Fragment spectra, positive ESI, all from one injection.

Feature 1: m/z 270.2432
strong (>30%): 175.148 [C13H19+ (loss of C3H13NO2)] 193.158 [C13H21O+ (loss of C3H11NO)] 228.195 [C13H26NO2+ (loss of C3H6)] 270.241 [C16H32NO2+ precursor]
medium (5-30%): 55.057 67.055 [C5H7+] 69.073 81.070 [C6H9+] 95.086 [C7H11+] 109.103 119.084 133.099 211.171
weak (<5%): 97.101 [C7H13+]
Result: Composition C16H32NO2+; not identified further. Eluted at 3.0 min.

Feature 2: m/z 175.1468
strong (>30%): 175.149 [C13H19+ precursor]
medium (5-30%): 77.039 [C6H5+ (loss of C7H14)] 81.071 [C6H9+ (loss of C7H10)] 91.055 93.070 [C7H9+ (loss of C6H10)] 105.068 119.086 [C9H11+ (loss of C4H8)] 133.102 [C10H13+ (loss of C3H6)] 134.055 145.065 145.101 [C11H13+ (loss of C2H6)]
weak (<5%): 67.054 [C5H7+] 116.948 160.109
Result: Composition C13H19+; not identified further. Possibly formed in the source. Eluted at 3.0 min.

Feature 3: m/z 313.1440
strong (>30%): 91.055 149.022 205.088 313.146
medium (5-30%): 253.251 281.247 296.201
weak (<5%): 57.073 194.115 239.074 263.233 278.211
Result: No annotation. Eluted at 3.0 min.

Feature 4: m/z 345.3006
strong (>30%): 327.289 [C20H39O3+ (loss of H2O)] 345.298 [C20H41O4+ precursor]
medium (5-30%): 253.252 [C17H33O+ (loss of C3H8O3)] 328.081
weak (<5%): 57.072 71.086 [C5H11+] 85.100 95.085 [C7H11+] 109.099 123.117 271.265 285.168
Result: Composition C20H41O4+; not identified further. Class: Glycerolipids. Eluted at 3.1 min.

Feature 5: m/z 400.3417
strong (>30%): 273.257 [C20H33+] 291.268 [C20H35O+] 365.304 [C23H41O3+ (loss of H2O + NH3)] 383.315 [C23H43O4+ (loss of NH3)] 400.341 [C23H46NO4+ precursor]
medium (5-30%): 133.101 [C10H13+] 161.132 [C12H17+] 175.147 [C13H19+] 207.211 [C15H27+]
weak (<5%): 81.070 [C6H9+] 95.086 [C7H11+] 109.101 [C8H13+] 135.118 [C10H15+] 193.194 [C14H25+]
Result: Composition C23H46NO4+; not identified further. Eluted at 3.2 min.

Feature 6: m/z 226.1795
strong (>30%): 173.132 [C13H17+ (loss of 2 H2O + NH3)] 226.180 [C13H24NO2+ precursor]
medium (5-30%): 67.056 81.069 [C6H9+] 93.071 [C7H9+] 95.087 107.085 [C8H11+] 131.087 145.100 [C11H13+ (loss of C2H11NO2)] 149.134 163.149 [C12H19+ (loss of CH5NO2)] 191.142 [C13H19O+ (loss of H2O + NH3)] 208.170 [C13H22NO+ (loss of H2O)] 209.155 [C13H21O2+ (loss of NH3)]
Result: Composition C13H24NO2+; not identified further. Eluted at 3.3 min.

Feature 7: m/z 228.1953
strong (>30%): 175.149 [C13H19+ (loss of 2 H2O + NH3)] 228.196 [C13H26NO2+ precursor]
medium (5-30%): 55.057 67.056 81.071 83.087 95.086 [C7H11+] 109.101 [C8H13+] 133.100 147.116 [C11H15+ (loss of C2H11NO2)] 193.158 [C13H21O+ (loss of H2O + NH3)] 211.170 [C13H23O2+ (loss of NH3)]
weak (<5%): 119.085 [C9H11+] 151.149 [C11H19+ (loss of C2H7NO2)]
Result: Composition C13H26NO2+; not identified further. Eluted at 3.3 min.

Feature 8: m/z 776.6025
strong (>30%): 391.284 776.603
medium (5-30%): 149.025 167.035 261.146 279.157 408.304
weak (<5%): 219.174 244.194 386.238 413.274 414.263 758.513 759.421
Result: Unknown. Eluted at 3.3 min.

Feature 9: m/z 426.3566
strong (>30%): 299.272 [C22H35+] 317.286 [C22H37O+] 391.320 [C25H43O3+ (loss of H2O + NH3)] 409.331 [C25H45O4+ (loss of NH3)]
medium (5-30%): 121.103 135.117 [C10H15+] 159.114 173.132 [C13H17+] 219.210 [C16H27+]
weak (<5%): 81.070 131.085 [C10H11+] 205.195 [C15H25+] 233.226 335.295 [C22H39O2+ (loss of C3H9NO2)]
Result: Composition C25H48NO4+; not identified further. Eluted at 3.4 min.

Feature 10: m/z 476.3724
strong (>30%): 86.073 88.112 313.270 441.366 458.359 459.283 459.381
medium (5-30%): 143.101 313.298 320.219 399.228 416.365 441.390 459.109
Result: Unassigned. Eluted at 3.6 min.

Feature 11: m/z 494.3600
strong (>30%): 494.360 [C25H53NO6P+ precursor]
medium (5-30%): 322.346 [C22H44N+] 340.358 [C22H46NO+] 476.348 [C25H51NO5P+ (loss of H2O)]
weak (<5%): 102.129 155.009 420.325 [C22H47NO4P+ (loss of C3H6O2)] 451.317 [C23H48O6P+ (loss of C2H5N)] 476.227 477.300 492.795
Result: [M+H]+ of LPE O-20:1, C25H52NO6P. Eluted at 3.8 min.

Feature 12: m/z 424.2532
strong (>30%): 136.972 [C3H5O2S2+] 164.968 [C4H5O3S2+] 182.977 295.103 [C12H23O4S2+] 407.230 [C20H39O4S2+ (loss of NH3)]
medium (5-30%): 108.978 [C2H5OS2+] 239.147 407.331 424.256 [C20H42NO4S2+ precursor]
weak (<5%): 57.072 71.088 323.225 [C16H35O4S+] 407.285
Result: Likely formula C20H38O4S2 ([M+NH4]+, ion C20H42NO4S2+). Eluted at 4.0 min.
Chance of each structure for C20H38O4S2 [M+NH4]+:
CCCCC(CC)COC(=O)CSSCC(=O)OCC(CC)CCCC: 29%
CC(C)CCCCCOC(=O)CSSCC(=O)OCCCCCC(C)C: 14%
octyl 2-[(2-octoxy-2-oxoethyl)disulfanyl]acetate, CCCCCCCCOC(=O)CSSCC(=O)OCCCCCCCC: 7%
CCCCC(C)CCOC(=O)CSSCC(=O)OCCC(C)CCCC: 4%
CC(C)CCC(C)COC(=O)CSSCC(=O)OCC(C)CCC(C)C: 3%
something else: 43%

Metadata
Species: Homo sapiens
Study design: Huh-7 (HuH-7 Lok) hepatoma cells with stable overexpression or shRNA knockdown of NAFLD-associated genes (GCKR, PPP1R3B, TM6SF2) were lipid-starved and loaded with oleic acid. Untargeted lipidomics compares each modified line with its vector or non-targeting control.
Time: 24 h
Method: positive mode QTOF lipidomics
Strain: HuH-7 Lok
Treatment: oleic acid 200 uM
Material: cultured hepatoma cells
Medium: delipidated serum DMEM
Genotype: empty vector control
Data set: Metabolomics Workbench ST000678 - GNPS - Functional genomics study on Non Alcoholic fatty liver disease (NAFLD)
